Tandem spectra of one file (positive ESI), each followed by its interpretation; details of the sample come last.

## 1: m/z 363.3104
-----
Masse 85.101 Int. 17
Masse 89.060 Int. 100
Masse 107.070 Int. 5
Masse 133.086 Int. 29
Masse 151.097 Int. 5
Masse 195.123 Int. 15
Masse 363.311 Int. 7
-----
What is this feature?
Composition C20H43O5+; not identified further. Elutes at 5.8 min.
Peak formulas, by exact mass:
- 85.101 = C6H13+
- 107.070 = C4H11O3+
- 151.097 = C6H15O4+
- 195.123 = C8H19O5+
- 363.311 = C20H43O5+ precursor

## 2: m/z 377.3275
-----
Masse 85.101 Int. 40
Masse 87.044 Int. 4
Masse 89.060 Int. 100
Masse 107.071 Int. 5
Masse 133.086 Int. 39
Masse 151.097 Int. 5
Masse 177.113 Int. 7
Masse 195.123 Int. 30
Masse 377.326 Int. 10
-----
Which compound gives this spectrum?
Likely formula C21H44O5 ([M+H]+, ion C21H45O5+). Likely class: Organooxygen compounds. Elutes at 6.6 min.
Peak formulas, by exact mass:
- 85.101 = C6H13+
- 87.044 = C4H7O2+
- 107.071 = C4H11O3+
- 151.097 = C6H15O4+
- 195.123 = C8H19O5+
- 377.326 = C21H45O5+ precursor
Structure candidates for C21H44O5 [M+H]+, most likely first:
- 2-[2-[2-(2-tridecoxyethoxy)ethoxy]ethoxy]ethanol, CCCCCCCCCCCCCOCCOCCOCCOCCO: 0.43
- 2-[2-[2-[2-(11-methyldodecoxy)ethoxy]ethoxy]ethoxy]ethanol, CC(C)CCCCCCCCCCOCCOCCOCCOCCO: 0.05
- other: 0.52

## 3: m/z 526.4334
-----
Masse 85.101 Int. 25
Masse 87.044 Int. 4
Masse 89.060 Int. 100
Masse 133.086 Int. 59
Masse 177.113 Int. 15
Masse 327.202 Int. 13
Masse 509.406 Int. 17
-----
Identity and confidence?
Likely formula C27H56O8 ([M+NH4]+, ion C27H60NO8+). Elutes at 6.6 min.
Peak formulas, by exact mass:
- 85.101 = C6H13+
- 87.044 = C4H7O2+
- 327.202 = C14H31O8+
- 509.406 = C27H57O8+
Structure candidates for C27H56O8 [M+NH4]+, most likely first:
- CCCCCCCCCCCCCOCCOCCOCCOCCOCCOCCOCCO: 0.19
- CCCCCCCCCCCC(C)OCCOCCOCCOCCOCCOCCOCCO (in silico): 0.10
- other: 0.71

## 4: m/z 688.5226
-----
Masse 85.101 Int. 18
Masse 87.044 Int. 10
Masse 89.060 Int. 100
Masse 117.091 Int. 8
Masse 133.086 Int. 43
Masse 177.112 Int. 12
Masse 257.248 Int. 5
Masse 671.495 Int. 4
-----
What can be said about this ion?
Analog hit: Polidocanol | CCCCCCCCCCCCOCCOCCOCCOCCOCCOCCOCCOCCOCCO | [M+NH4]+ | delta +88.0524 | +C4H8O2. Ion C34H74NO12+, neutral C34H70O12. The link is tentative. Elutes at 6.5 min.
Peak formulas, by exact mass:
- 85.101 = C6H13+
- 87.044 = C4H7O2+
- 89.060 = C4H9O2+
- 117.091 = C6H13O2+
- 133.086 = C6H13O3+
- 177.112 = C8H17O4+
- 257.248 = C16H33O2+
- 671.495 = C34H71O12+

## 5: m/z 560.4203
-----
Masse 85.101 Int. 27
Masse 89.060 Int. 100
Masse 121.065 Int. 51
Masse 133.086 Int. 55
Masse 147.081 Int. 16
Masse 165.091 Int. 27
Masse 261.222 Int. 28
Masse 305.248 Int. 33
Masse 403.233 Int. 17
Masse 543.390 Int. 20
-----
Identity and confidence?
Likely formula C30H54O8 ([M+NH4]+, ion C30H58NO8+). Elutes at 6.6 min.
Peak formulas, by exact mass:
- 85.101 = C6H13+
- 121.065 = C8H9O+
- 147.081 = C10H11O+
- 165.091 = C10H13O2+
- 261.222 = C18H29O+
- 305.248 = C20H33O2+
- 403.233 = C20H35O8+
- 543.390 = C30H55O8+

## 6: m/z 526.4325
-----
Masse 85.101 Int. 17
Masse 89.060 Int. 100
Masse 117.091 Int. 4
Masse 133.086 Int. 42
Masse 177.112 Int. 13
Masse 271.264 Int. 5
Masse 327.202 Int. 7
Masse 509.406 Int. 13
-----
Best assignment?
Likely formula C27H56O8 ([M+NH4]+, ion C27H60NO8+). Elutes at 6.3 min.
Peak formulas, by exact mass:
- 85.101 = C6H13+
- 117.091 = C6H13O2+
- 271.264 = C17H35O2+
- 327.202 = C14H31O8+
- 509.406 = C27H57O8+
Structure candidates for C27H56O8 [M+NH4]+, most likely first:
- CCCCCCCCCCCCCOCCOCCOCCOCCOCCOCCOCCO: 0.19
- CCCCCCCCCCCC(C)OCCOCCOCCOCCOCCOCCOCCO (in silico): 0.10
- other: 0.71

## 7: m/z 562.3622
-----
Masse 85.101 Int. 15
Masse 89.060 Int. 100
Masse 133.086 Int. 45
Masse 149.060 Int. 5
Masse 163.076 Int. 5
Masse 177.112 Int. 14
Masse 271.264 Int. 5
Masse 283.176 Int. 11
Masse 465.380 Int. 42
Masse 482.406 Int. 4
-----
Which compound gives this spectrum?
Likely formula C25H52O10S ([M+NH4]+, ion C25H56NO10S+). Elutes at 6.3 min.
Peak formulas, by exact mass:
- 85.101 = C6H13+
- 89.060 = C4H9O2+
- 133.086 = C6H13O3+
- 149.060 = C9H9O2+
- 163.076 = C10H11O2+
- 177.112 = C8H17O4+
- 271.264 = C17H35O2+
- 283.176 = C12H27O7+
- 465.380 = C25H53O7+
Structure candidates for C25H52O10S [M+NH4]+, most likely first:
- CCCCCCCCCCCCCOCCOCCOCCOCCOCCOCCOS(=O)(=O)O: 0.47
- other: 0.53

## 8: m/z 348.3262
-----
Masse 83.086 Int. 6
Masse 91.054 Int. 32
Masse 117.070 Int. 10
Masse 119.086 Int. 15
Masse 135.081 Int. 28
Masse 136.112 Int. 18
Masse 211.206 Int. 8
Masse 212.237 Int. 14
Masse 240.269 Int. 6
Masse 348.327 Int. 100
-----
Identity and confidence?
Composition C23H42NO+; not identified further. Elutes at 5.6 min.
Peak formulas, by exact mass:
- 83.086 = C6H11+
- 91.054 = C7H7+
- 117.070 = C9H9+
- 119.086 = C9H11+
- 135.081 = C9H11O+
- 136.112 = C9H14N+
- 211.206 = C14H27O+
- 212.237 = C14H30N+
- 240.269 = C16H34N+
- 348.327 = C23H42NO+ precursor
Structure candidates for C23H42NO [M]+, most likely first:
- CCCCCCCCCCCC[N+](C)(C)C(C)C(O)c1ccccc1: 0.18
- other: 0.82

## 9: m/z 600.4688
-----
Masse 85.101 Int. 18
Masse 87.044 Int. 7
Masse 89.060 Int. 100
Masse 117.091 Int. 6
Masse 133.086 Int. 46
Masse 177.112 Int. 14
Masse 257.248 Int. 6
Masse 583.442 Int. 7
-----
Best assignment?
Composition C30H66NO10+; not identified further. Elutes at 6.0 min.
Peak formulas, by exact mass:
- 85.101 = C6H13+
- 87.044 = C4H7O2+
- 89.060 = C4H9O2+
- 117.091 = C6H13O2+
- 133.086 = C6H13O3+
- 177.112 = C8H17O4+
- 257.248 = C16H33O2+
- 583.442 = C30H63O10+

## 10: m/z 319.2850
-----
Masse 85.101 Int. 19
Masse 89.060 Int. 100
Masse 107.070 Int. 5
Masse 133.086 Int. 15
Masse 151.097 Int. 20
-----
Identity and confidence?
Formula C18H38O4, ion [M+H]+. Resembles Triethylene Glycol Monododecyl Ether (CCCCCCCCCCCCOCCOCCOCCO) but not peak for peak; possibly an isomer. Chain isomers are possible. Elutes at 5.8 min.
Peak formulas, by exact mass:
- 85.101 = C6H13+
- 107.070 = C4H11O3+
- 151.097 = C6H15O4+

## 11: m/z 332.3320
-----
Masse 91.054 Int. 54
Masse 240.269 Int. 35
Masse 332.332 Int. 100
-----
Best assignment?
[M]+ of C23H42N: Benzyl-dimethyl-tetradecylammonium, CCCCCCCCCCCCCC[N+](C)(C)Cc1ccccc1, or an isomer much like it. Elutes at 6.5 min.
Peak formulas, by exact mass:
- 91.054 = C7H7+
- 240.269 = C16H34N+
- 332.332 = C23H42N+ precursor
Structure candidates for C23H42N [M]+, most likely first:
- Benzyl-dimethyl-tetradecylammonium, CCCCCCCCCCCCCC[N+](C)(C)Cc1ccccc1: 0.99
- other: 0.01

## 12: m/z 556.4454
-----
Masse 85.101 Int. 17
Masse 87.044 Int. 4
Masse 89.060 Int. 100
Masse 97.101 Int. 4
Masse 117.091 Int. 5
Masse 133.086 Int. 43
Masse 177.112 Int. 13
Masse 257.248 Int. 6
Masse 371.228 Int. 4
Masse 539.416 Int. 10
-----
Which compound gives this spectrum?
Composition C28H62NO9+; not identified further. Elutes at 5.9 min.
Peak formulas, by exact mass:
- 85.101 = C6H13+
- 87.044 = C4H7O2+
- 89.060 = C4H9O2+
- 97.101 = C7H13+
- 117.091 = C6H13O2+
- 133.086 = C6H13O3+
- 177.112 = C8H17O4+
- 257.248 = C16H33O2+
- 371.228 = C16H35O9+
- 539.416 = C28H59O9+

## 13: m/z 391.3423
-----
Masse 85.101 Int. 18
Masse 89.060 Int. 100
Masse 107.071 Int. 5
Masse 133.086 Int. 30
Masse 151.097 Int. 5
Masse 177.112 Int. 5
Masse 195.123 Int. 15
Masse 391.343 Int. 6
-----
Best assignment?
Composition C22H47O5+; not identified further. Elutes at 6.6 min.
Peak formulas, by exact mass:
- 85.101 = C6H13+
- 107.071 = C4H11O3+
- 151.097 = C6H15O4+
- 195.123 = C8H19O5+
- 391.343 = C22H47O5+ precursor

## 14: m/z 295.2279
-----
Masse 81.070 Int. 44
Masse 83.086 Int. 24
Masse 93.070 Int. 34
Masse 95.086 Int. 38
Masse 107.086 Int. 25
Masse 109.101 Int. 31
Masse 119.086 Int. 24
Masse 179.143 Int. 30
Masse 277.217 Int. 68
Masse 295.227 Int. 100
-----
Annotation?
Composition C18H31O3+; not identified further. Elutes at 5.7 min.
Peak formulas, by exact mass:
- 81.070 = C6H9+
- 83.086 = C6H11+
- 93.070 = C7H9+
- 95.086 = C7H11+
- 107.086 = C8H11+
- 109.101 = C8H13+
- 119.086 = C9H11+
- 179.143 = C12H19O+
- 277.217 = C18H29O2+
- 295.227 = C18H31O3+ precursor

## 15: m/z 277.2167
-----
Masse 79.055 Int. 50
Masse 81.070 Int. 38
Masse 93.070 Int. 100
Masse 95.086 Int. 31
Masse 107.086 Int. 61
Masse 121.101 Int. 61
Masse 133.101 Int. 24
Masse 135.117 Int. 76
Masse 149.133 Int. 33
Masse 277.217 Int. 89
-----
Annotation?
Composition C18H29O2+; not identified further. Elutes at 5.6 min.
Peak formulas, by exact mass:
- 79.055 = C6H7+
- 81.070 = C6H9+
- 93.070 = C7H9+
- 95.086 = C7H11+
- 107.086 = C8H11+
- 121.101 = C9H13+
- 133.101 = C10H13+
- 135.117 = C10H15+
- 149.133 = C11H17+
- 277.217 = C18H29O2+ precursor

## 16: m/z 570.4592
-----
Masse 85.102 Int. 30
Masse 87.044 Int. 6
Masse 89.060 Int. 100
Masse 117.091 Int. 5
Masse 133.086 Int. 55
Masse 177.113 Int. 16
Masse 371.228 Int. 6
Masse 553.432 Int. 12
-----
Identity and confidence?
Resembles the [M+NH4]+ spectrum of Polidocanol (CCCCCCCCCCCCOCCOCCOCCOCCOCCOCCOCCOCCOCCO, m/z 600.4681); the precursor differs by -CH2O. Ion C29H64NO9+, neutral C29H60O9. Treat the relationship as a lead only. Elutes at 6.5 min.
Peak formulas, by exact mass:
- 85.102 = C6H13+
- 87.044 = C4H7O2+
- 89.060 = C4H9O2+
- 117.091 = C6H13O2+
- 133.086 = C6H13O3+
- 177.113 = C8H17O4+
- 371.228 = C16H35O9+
- 553.432 = C29H61O9+

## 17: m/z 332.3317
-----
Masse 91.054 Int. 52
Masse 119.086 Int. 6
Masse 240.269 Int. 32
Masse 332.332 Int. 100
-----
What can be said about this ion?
[M]+ of C23H42N: Benzyl-dimethyl-tetradecylammonium, CCCCCCCCCCCCCC[N+](C)(C)Cc1ccccc1, or an isomer much like it. Elutes at 6.6 min.
Peak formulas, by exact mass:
- 91.054 = C7H7+
- 119.086 = C9H11+
- 240.269 = C16H34N+
- 332.332 = C23H42N+ precursor
Structure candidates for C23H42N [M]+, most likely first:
- Benzyl-dimethyl-tetradecylammonium, CCCCCCCCCCCCCC[N+](C)(C)Cc1ccccc1: 0.99
- other: 0.01

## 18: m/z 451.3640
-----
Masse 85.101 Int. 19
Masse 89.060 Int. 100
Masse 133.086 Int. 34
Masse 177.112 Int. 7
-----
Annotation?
Likely formula C24H50O7 ([M+H]+, ion C24H51O7+). Elutes at 5.6 min.
Peak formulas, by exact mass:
- 85.101 = C6H13+
Structure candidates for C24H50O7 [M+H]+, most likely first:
- Hexaethylene glycol monododecyl ether, CCCCCCCCCCCCOCCOCCOCCOCCOCCOCCO: 0.30
- other: 0.70

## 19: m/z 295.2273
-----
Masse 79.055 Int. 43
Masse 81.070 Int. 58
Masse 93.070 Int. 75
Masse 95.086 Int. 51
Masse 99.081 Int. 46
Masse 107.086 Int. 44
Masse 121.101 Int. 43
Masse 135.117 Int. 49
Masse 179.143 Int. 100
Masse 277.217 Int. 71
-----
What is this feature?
Likely formula C18H30O3 ([M+H]+, ion C18H31O3+). Elutes at 6.1 min.
Peak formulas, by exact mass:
- 79.055 = C6H7+
- 81.070 = C6H9+
- 93.070 = C7H9+
- 95.086 = C7H11+
- 99.081 = C6H11O+
- 107.086 = C8H11+
- 121.101 = C9H13+
- 135.117 = C10H15+
- 179.143 = C12H19O+
- 277.217 = C18H29O2+

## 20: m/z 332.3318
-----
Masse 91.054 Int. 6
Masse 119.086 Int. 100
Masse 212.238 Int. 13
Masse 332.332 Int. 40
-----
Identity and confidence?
Composition C23H42N+; not identified further. Likely class: Benzene and substituted derivatives. Elutes at 6.4 min.
Peak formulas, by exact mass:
- 91.054 = C7H7+
- 119.086 = C9H11+
- 212.238 = C14H30N+
- 332.332 = C23H42N+ precursor

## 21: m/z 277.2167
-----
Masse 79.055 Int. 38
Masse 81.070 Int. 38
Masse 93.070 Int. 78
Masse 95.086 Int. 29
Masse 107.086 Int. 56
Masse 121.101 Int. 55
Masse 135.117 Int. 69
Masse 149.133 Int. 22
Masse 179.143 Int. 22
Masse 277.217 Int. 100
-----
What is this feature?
Composition C18H29O2+; not identified further. Elutes at 6.0 min.
Peak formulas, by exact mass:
- 79.055 = C6H7+
- 81.070 = C6H9+
- 93.070 = C7H9+
- 95.086 = C7H11+
- 107.086 = C8H11+
- 121.101 = C9H13+
- 135.117 = C10H15+
- 149.133 = C11H17+
- 179.143 = C12H19O+
- 277.217 = C18H29O2+ precursor

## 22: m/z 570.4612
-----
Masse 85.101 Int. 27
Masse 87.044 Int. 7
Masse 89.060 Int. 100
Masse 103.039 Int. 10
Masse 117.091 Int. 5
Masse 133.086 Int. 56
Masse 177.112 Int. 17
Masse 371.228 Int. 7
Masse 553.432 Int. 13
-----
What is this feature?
Level 3: related to the [M+NH4]+ ion of Polidocanol, CCCCCCCCCCCCOCCOCCOCCOCCOCCOCCOCCOCCOCCO, with -CH2O (-30.0106 Da). That gives C29H60O9 ([M+NH4]+). The formula is firmer than the structure. Elutes at 6.6 min.
Peak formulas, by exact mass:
- 85.101 = C6H13+
- 87.044 = C4H7O2+
- 89.060 = C4H9O2+
- 117.091 = C6H13O2+
- 133.086 = C6H13O3+
- 177.112 = C8H17O4+
- 371.228 = C16H35O9+
- 553.432 = C29H61O9+

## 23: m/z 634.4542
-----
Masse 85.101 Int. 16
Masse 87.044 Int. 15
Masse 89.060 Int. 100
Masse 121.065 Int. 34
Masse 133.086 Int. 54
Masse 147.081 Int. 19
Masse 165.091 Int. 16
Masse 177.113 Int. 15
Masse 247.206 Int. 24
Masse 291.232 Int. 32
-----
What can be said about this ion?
Neutral formula C33H60O10 ([M+NH4]+); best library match Nonoxynol-9, SMILES CCCCCCCCCc1ccc(OCCOCCOCCOCCOCCOCCOCCOCCOCCO)cc1. Elutes at 6.5 min.
Peak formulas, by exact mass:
- 85.101 = C6H13+ (piece *CCCCCC)
- 87.044 = C4H7O2+
- 89.060 = C4H9O2+ (piece *CCOCCO)
- 121.065 = C8H9O+
- 133.086 = C6H13O3+ (piece *CCOCCOCCO)
- 147.081 = C10H11O+
- 165.091 = C10H13O2+
- 177.113 = C8H17O4+ (piece *CCOCCOCCOCCO)
- 247.206 = C17H27O+ (piece *CCOc1ccc(CCCCCCCCC)cc1)
- 291.232 = C19H31O2+ (piece *CCOCCOc1ccc(CCCCCCCCC)cc1)

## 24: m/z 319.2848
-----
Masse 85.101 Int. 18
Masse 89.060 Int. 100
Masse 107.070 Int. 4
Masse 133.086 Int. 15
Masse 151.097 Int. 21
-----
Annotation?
Neutral formula C18H38O4 ([M+H]+); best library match Triethylene Glycol Monododecyl Ether, SMILES CCCCCCCCCCCCOCCOCCOCCO. Branching and double-bond position are not determined by this spectrum. Elutes at 5.5 min.
Peak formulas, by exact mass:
- 85.101 = C6H13+
- 107.070 = C4H11O3+
- 151.097 = C6H15O4+

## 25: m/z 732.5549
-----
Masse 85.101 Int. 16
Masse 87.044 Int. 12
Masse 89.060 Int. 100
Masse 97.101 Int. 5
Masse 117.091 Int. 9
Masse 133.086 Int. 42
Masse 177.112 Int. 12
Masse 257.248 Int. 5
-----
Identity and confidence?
The ion is best explained as C40H79NO8P+. Elutes at 6.0 min.
Peak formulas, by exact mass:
- 85.101 = C6H13+
- 87.044 = C4H7O2+
- 97.101 = C7H13+
- 117.091 = C6H13O2+
- 257.248 = C16H33O2+

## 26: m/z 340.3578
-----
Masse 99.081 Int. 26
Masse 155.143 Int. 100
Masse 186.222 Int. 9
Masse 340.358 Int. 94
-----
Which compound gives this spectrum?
Composition C22H46NO+; not identified further. Elutes at 5.9 min.
Peak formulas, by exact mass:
- 99.081 = C6H11O+
- 155.143 = C10H19O+
- 186.222 = C12H28N+
- 340.358 = C22H46NO+ precursor

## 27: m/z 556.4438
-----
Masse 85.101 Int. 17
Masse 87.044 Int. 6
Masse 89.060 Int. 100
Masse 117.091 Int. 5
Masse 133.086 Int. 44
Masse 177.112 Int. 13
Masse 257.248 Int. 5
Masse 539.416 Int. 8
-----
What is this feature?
Composition C28H62NO9+; not identified further. Elutes at 5.8 min.
Peak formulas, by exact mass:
- 85.101 = C6H13+
- 87.044 = C4H7O2+
- 89.060 = C4H9O2+
- 117.091 = C6H13O2+
- 133.086 = C6H13O3+
- 177.112 = C8H17O4+
- 257.248 = C16H33O2+
- 539.416 = C28H59O9+

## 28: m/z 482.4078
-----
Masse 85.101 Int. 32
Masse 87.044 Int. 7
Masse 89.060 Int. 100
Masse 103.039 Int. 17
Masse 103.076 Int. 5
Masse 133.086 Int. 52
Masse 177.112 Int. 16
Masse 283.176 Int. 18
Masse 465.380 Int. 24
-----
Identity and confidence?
Likely formula C25H52O7 ([M+NH4]+, ion C25H56NO7+). Elutes at 6.6 min.
Peak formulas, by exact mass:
- 85.101 = C6H13+
- 87.044 = C4H7O2+
- 103.039 = C4H7O3+
- 103.076 = C5H11O2+
- 283.176 = C12H27O7+
- 465.380 = C25H53O7+
Structure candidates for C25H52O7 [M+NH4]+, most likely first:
- CCCCCCCCCCCCCOCCOCCOCCOCCOCCOCCO: 0.30
- CC(C)CCCCCCCCCCOCCOCCOCCOCCOCCOCCO: 0.09
- other: 0.61

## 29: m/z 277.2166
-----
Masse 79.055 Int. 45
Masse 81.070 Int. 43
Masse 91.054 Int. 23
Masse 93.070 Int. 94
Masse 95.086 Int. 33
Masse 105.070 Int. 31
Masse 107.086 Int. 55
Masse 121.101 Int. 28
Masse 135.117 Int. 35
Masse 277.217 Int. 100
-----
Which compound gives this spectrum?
Composition C18H29O2+; not identified further. Elutes at 6.2 min.
Peak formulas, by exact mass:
- 79.055 = C6H7+
- 81.070 = C6H9+
- 91.054 = C7H7+
- 93.070 = C7H9+
- 95.086 = C7H11+
- 105.070 = C8H9+
- 107.086 = C8H11+
- 121.101 = C9H13+
- 135.117 = C10H15+
- 277.217 = C18H29O2+ precursor

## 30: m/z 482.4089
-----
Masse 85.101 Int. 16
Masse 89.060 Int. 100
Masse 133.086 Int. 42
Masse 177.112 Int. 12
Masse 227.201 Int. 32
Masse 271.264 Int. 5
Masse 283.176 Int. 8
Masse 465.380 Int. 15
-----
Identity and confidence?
Likely formula C25H52O7 ([M+NH4]+, ion C25H56NO7+). Elutes at 6.3 min.
Peak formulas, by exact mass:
- 85.101 = C6H13+
- 227.201 = C14H27O2+
- 283.176 = C12H27O7+
- 465.380 = C25H53O7+
Structure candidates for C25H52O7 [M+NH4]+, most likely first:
- CCCCCCCCCCCCCOCCOCCOCCOCCOCCOCCO: 0.30
- CC(C)CCCCCCCCCCOCCOCCOCCOCCOCCOCCO: 0.09
- other: 0.61

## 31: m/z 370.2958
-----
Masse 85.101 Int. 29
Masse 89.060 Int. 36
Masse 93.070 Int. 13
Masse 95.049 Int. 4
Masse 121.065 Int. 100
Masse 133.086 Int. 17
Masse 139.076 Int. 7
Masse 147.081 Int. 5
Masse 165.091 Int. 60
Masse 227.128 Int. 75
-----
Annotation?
Likely formula C21H36O4 ([M+NH4]+, ion C21H40NO4+). Elutes at 6.4 min.
Peak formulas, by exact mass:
- 85.101 = C6H13+
- 93.070 = C7H9+
- 95.049 = C6H7O+
- 121.065 = C8H9O+
- 139.076 = C8H11O2+
- 147.081 = C10H11O+
- 165.091 = C10H13O2+
- 227.128 = C12H19O4+
Structure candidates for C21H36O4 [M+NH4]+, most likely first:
- CCCCCCC(C)(C)c1ccc(OCCOCCOCCO)cc1: 0.29
- other: 0.71

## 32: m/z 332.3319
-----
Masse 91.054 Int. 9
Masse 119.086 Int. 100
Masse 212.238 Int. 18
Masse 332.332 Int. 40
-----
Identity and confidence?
Composition C23H42N+; not identified further. Elutes at 6.3 min.
Peak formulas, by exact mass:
- 91.054 = C7H7+
- 119.086 = C9H11+
- 212.238 = C14H30N+
- 332.332 = C23H42N+ precursor

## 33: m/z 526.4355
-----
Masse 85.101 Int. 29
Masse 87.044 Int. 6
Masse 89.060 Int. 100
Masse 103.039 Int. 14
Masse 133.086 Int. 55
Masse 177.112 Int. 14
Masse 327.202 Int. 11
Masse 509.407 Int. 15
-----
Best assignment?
Likely formula C27H56O8 ([M+NH4]+, ion C27H60NO8+). Likely class: Organooxygen compounds. Elutes at 6.6 min.
Peak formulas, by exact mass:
- 85.101 = C6H13+
- 87.044 = C4H7O2+
- 103.039 = C4H7O3+
- 327.202 = C14H31O8+
- 509.407 = C27H57O8+
Structure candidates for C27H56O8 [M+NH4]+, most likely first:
- CCCCCCCCCCCCCOCCOCCOCCOCCOCCOCCOCCO: 0.19
- CCCCCCCCCCCC(C)OCCOCCOCCOCCOCCOCCOCCO (in silico): 0.10
- other: 0.71

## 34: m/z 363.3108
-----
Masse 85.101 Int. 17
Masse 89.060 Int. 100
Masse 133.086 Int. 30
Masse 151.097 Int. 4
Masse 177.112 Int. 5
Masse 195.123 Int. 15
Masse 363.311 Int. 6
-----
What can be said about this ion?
Composition C20H43O5+; not identified further. Elutes at 5.5 min.
Peak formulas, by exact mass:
- 85.101 = C6H13+
- 151.097 = C6H15O4+
- 195.123 = C8H19O5+
- 363.311 = C20H43O5+ precursor

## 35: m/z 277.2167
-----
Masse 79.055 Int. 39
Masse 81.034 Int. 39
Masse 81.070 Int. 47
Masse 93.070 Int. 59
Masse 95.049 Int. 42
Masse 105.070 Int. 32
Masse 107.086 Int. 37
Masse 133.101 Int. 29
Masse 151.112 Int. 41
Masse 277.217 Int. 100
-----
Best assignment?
Composition C18H29O2+; not identified further. Elutes at 6.1 min.
Peak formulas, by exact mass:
- 79.055 = C6H7+
- 81.034 = C5H5O+
- 81.070 = C6H9+
- 93.070 = C7H9+
- 95.049 = C6H7O+
- 105.070 = C8H9+
- 107.086 = C8H11+
- 133.101 = C10H13+
- 151.112 = C10H15O+
- 277.217 = C18H29O2+ precursor

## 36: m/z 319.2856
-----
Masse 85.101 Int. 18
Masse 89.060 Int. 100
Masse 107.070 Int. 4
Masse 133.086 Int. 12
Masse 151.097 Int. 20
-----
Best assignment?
Formula C18H38O4, ion [M+H]+. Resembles Triethylene Glycol Monododecyl Ether (CCCCCCCCCCCCOCCOCCOCCO) but not peak for peak; possibly an isomer. The spectrum does not place double bonds or branches. Elutes at 5.7 min.
Peak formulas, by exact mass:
- 85.101 = C6H13+
- 107.070 = C4H11O3+
- 151.097 = C6H15O4+

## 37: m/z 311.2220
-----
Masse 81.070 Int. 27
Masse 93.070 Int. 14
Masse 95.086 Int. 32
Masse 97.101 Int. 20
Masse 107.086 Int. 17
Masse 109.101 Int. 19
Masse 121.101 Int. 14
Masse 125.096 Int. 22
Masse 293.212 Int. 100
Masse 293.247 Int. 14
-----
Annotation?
Composition C18H31O4+; not identified further. Elutes at 5.5 min.
Peak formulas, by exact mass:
- 81.070 = C6H9+
- 93.070 = C7H9+
- 95.086 = C7H11+
- 97.101 = C7H13+
- 107.086 = C8H11+
- 109.101 = C8H13+
- 121.101 = C9H13+
- 125.096 = C8H13O+
- 293.212 = C18H29O3+

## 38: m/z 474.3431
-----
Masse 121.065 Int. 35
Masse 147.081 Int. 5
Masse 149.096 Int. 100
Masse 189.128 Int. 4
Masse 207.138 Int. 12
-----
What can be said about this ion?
Formula only (level 4): ion C25H48NO7+; adduct uncertain. Elutes at 6.0 min.
Peak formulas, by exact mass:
- 121.065 = C8H9O+
- 147.081 = C10H11O+
- 149.096 = C10H13O+
- 189.128 = C13H17O+
- 207.138 = C13H19O2+

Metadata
Study organism: Homo sapiens
Instrument: Q Exactive
Sample: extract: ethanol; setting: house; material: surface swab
Title: Homechem LCMS data
Keywords: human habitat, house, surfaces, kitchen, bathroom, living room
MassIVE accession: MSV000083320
